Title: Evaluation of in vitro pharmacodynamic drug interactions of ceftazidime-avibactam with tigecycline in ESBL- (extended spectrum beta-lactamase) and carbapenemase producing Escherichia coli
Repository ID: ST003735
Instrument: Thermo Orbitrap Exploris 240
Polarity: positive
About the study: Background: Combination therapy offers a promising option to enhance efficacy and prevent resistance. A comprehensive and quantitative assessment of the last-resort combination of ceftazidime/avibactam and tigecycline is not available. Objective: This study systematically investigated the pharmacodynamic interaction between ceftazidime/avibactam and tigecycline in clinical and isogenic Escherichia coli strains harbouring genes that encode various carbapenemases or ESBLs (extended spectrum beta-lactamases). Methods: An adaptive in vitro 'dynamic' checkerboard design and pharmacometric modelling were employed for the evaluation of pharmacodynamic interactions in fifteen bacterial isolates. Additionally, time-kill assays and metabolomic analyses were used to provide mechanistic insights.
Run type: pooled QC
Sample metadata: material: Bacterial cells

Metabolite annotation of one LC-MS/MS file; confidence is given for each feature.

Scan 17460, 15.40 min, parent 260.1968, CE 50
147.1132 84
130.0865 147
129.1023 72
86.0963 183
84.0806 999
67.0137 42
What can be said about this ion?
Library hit: H-Lys-Leu-OH; C12H25N3O3; [M+H]+; CC(C)CC(NC(=O)C(N)CCCCN)C(=O)O. Alternative with the same formula: Lysyl-Isoleucine (CCC(C)C(NC(=O)C(N)CCCCN)C(=O)O).
Fragment ions: 147.1132 C6H15N2O2+ | 130.0865 C6H12NO2+ | 129.1023 C6H13N2O+ | 86.0963 C5H12N+ | 84.0806 C5H10N+

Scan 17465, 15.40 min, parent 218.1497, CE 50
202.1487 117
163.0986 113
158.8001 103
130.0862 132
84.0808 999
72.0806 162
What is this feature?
Ion formula C9H20N3O3+; adduct and structure open.
Fragment ions: 130.0862 C6H12NO2+ | 84.0808 C5H10N+ | 72.0806 C4H10N+

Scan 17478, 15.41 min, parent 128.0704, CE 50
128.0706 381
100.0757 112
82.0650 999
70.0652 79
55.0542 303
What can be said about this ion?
Ion formula C6H10NO2+; adduct and structure open.
Fragment ions: 128.0706 precursor | 100.0757 C5H10NO+ | 82.0650 C5H8N+ | 70.0652 C4H8N+ | 55.0542 C4H7+

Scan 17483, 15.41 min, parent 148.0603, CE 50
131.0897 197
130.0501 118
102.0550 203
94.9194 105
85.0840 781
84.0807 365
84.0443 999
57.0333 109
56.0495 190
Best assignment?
Ion formula C5H10NO4+; adduct and structure open. Possibly formed in the source.
Fragment ions: 130.0501 C5H8NO3+ | 102.0550 C4H8NO2+ | 84.0443 C4H6NO+ | 57.0333 C3H5O+ | 56.0495 C3H6N+

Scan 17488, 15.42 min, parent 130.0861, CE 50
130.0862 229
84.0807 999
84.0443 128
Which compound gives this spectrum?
Ion formula C6H12NO2+; adduct and structure open. Likely class: Carboxylic acids and derivatives. Possibly formed in the source.
Fragment ions: 130.0862 precursor | 84.0807 C5H10N+ | 84.0443 C4H6NO+

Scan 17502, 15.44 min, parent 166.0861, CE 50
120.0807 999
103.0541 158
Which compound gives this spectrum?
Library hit: Phenylalanine; C9H11NO2; [M+H]+; NC(Cc1ccccc1)C(=O)O. Isomers are not excluded.
Fragment ions: 120.0807 C8H10N+ | 103.0541 C8H7+

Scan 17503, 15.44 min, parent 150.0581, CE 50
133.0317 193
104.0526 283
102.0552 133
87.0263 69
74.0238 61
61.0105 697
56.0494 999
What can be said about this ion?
Putatively Methionine (C5H11NO2S, [M+H]+): NC(CCSC)C(=O)O.
Fragment ions: 133.0317 C5H9O2S+ | 104.0526 C4H10NS+ | 102.0552 C4H8NO2+ | 87.0263 C4H7S+ | 74.0238 C2H4NO2+ | 61.0105 C2H5S+ | 56.0494 C3H6N+

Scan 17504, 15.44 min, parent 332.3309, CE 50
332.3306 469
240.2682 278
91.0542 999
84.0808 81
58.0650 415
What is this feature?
Ion formula C23H42N+; adduct and structure open.
Fragment ions: 332.3306 precursor | 240.2682 C16H34N+ | 91.0542 C7H7+ | 84.0808 C5H10N+ | 58.0650 C3H8N+
